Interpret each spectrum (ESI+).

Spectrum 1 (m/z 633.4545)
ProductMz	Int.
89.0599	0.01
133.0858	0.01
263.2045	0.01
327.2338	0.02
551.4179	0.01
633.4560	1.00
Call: Unassigned. Retention 29.0 min.

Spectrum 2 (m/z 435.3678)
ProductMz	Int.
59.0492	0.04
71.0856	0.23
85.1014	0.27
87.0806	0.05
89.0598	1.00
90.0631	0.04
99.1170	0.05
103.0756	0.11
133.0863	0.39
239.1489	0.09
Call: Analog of Laureth-5 (CCCCCCCCCCCCOCCOCCOCCOCCOCCO); mass difference +28.0313, +C2H4. Ion C24H51O6+, neutral C24H50O6. Probably C2H4 more (chain two carbons longer, or two methyls); the site is not known. The link is tentative. Retention 29.6 min.

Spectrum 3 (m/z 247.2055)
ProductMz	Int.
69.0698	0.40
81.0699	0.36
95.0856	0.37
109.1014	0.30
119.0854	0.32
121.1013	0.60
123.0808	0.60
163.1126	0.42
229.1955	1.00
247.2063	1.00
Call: The ion is C17H27O+. Class: Prenol lipids. (p = 1.00). Retention 28.8 min.
Chance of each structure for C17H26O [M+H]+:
- 0.09 Acetylcedrene, CC(=O)C1=C(C)C2CC3(C1)C(C)CCC3C2(C)C
- 0.04 C=C1CCC23CC1C(C)(C)C2C(C(C)=O)CC3C
- 0.87 other

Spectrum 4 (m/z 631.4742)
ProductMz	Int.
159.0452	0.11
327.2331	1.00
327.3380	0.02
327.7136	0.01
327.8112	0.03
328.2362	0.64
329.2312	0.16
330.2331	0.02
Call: Unassigned. Retention 28.1 min.

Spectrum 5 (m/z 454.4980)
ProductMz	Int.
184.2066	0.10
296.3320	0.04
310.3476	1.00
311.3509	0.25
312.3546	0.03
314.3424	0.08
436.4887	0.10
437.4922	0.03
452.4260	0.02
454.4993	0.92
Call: Fragments: 436.4887 C30H62N+, 314.3424 C20H44NO+, 310.3476 C21H44N+, 184.2066 C12H26N+. Likely formula C30H63NO ([M+H]+, ion C30H64NO+). (p = 0.74). Retention 29.4 min.
Chance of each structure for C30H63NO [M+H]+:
- 0.10 N,N-didecyldecan-1-amine oxide, CCCCCCCCCC[N+]([O-])(CCCCCCCCCC)CCCCCCCCCC
- 0.90 other

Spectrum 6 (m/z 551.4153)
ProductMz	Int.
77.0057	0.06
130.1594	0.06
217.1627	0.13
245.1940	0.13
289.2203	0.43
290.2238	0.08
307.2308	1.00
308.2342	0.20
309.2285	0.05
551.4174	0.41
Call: Likely formula C30H62O4S2 ([M+H]+, ion C30H63O4S2+). (p = 0.91). Retention 28.3 min.
Chance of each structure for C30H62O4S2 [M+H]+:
- 0.19 CCCCCCCCCCCCS(=O)CCOCCOCCS(=O)CCCCCCCCCCCC (in silico)
- 0.81 other

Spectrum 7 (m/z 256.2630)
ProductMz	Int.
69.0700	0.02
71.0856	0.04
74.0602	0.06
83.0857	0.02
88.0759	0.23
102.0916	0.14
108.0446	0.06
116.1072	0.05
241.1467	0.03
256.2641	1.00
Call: Fragment formulas: 102.0916 C5H12NO+, 88.0759 C4H10NO+. [M+H]+, C16H33NO, CCCCCCCCCCCCCCCC(N)=O, Palmitamide [level 2] Lipid shorthand: FA 16:0 amide. Chain isomers are possible. Compound class: Fatty Acyls. Retention 30.0 min.

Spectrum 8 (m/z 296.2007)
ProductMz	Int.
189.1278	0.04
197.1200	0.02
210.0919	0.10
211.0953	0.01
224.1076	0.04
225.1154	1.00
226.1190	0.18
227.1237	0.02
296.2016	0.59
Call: Fragments: 224.1076 C15H14NO+, 210.0919 C14H12NO+. The ion is C20H26NO+. (p = 0.99). Retention 28.8 min.

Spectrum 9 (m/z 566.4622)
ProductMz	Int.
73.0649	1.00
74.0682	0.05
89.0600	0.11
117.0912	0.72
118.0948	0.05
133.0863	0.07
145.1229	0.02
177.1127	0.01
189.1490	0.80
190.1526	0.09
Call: Precursor ion composition C30H64NO8+; no structure assigned. Retention 29.3 min.

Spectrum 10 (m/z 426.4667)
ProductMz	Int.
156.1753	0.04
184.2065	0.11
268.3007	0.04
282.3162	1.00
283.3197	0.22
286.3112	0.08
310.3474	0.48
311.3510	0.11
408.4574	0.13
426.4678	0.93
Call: Peaks explained: 408.4574 C28H58N+, 310.3474 C21H44N+, 286.3112 C18H40NO+, 282.3162 C19H40N+, 184.2065 C12H26N+, 156.1753 C10H22N+. The ion is C28H60NO+. (p = 0.99). Retention 27.9 min.
Chance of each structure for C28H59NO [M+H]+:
- 0.21 CCCCCCCCCC[N+]([O-])(CCCCCCCC)CCCCCCCCCC (in silico)
- 0.79 other

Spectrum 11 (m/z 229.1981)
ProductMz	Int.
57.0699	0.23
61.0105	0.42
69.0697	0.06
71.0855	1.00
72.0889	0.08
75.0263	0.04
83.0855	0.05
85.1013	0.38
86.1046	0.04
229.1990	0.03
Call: Fragment formulas: 85.1013 C6H13+, 71.0855 C5H11+, 61.0105 C2H5S+. The ion is C14H29S+. (p = 0.95). Retention 29.5 min.
Chance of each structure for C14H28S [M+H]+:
- 0.12 1-ethenylsulfanyldodecane, C=CSCCCCCCCCCCCC
- 0.88 other

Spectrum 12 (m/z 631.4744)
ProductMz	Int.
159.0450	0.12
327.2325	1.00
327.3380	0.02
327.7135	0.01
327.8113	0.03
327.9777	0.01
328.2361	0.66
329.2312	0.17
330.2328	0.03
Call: Unknown. Retention 28.2 min.

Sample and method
Instrument: maXis
Preparation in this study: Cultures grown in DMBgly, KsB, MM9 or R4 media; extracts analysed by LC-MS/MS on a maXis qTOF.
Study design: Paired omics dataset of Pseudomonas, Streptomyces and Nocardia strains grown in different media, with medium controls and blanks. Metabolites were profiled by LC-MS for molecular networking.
Sample: run type: medium control; medium: R4
Data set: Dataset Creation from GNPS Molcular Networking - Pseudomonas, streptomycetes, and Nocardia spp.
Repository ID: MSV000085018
